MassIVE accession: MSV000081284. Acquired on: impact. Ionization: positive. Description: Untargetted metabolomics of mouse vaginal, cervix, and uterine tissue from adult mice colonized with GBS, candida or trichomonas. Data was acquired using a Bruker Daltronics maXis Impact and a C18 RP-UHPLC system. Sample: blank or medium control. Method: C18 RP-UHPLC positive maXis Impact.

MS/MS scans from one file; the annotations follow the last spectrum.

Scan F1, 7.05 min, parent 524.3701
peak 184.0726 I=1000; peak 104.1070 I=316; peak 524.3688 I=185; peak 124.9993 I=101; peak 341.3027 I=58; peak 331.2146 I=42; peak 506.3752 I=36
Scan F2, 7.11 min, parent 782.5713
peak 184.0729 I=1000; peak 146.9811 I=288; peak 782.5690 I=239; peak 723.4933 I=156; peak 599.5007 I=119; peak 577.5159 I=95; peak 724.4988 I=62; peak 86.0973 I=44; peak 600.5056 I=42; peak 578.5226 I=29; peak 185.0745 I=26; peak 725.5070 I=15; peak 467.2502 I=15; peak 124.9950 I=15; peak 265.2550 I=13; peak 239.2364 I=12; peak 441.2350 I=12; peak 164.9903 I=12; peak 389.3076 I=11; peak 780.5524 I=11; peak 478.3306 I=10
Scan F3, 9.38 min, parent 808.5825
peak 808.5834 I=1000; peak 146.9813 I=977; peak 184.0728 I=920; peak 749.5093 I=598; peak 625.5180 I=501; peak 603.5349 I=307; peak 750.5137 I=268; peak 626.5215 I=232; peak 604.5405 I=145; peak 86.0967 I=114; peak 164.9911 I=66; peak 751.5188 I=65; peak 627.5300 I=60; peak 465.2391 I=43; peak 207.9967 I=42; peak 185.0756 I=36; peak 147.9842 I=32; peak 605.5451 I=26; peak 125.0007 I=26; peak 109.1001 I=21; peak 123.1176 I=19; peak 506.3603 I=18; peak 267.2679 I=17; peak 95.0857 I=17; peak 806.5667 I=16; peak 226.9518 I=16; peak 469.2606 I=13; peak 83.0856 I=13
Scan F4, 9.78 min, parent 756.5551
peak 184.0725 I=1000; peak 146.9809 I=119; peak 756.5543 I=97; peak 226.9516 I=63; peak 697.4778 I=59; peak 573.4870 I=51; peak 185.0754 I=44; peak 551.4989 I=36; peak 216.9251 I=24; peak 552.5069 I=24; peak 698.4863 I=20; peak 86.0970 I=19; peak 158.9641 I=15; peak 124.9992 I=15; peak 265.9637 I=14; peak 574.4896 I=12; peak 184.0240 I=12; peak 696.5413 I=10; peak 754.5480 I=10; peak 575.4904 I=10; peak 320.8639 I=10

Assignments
F1 (524.3701): LPC 18:0, C26H54NO7P, [M+H]+; lysophosphatidylcholine by its class-specific fragments.
Annotated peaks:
  524.3688 C26H55NO7P+ (precursor)
  184.0726 C5H15NO4P+
  124.9993 C2H6O4P+
  104.1070 C5H14NO+
F2 (782.5713): Composition C42H82NNaO8P+; not identified further. Class: Glycerophospholipids. Confidence 0.97.
Annotated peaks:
  782.5690 C42H82NNaO8P+ (precursor)
  723.4933 C39H73NaO8P+ loss of C3H9N
  146.9811 C2H5NaO4P+
  86.0973 C5H12N+
F3 (808.5825): Level 3: C44H84NO8P | [M+Na]+ | PC 36:2 or isomer.
Annotated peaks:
  808.5834 C44H84NNaO8P+ (precursor)
  749.5093 C41H75NaO8P+ loss of C3H9N
  146.9813 C2H5NaO4P+
  86.0967 C5H12N+
F4 (756.5551): Likely formula C42H78NO8P ([M+H]+, ion C42H79NO8P+). Class: Glycerophospholipids.
Annotated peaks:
  697.4778 C39H70O8P+ loss of C3H9N
  573.4870 C37H65O4+ loss of C5H14NO4P
  184.0725 C5H15NO4P+
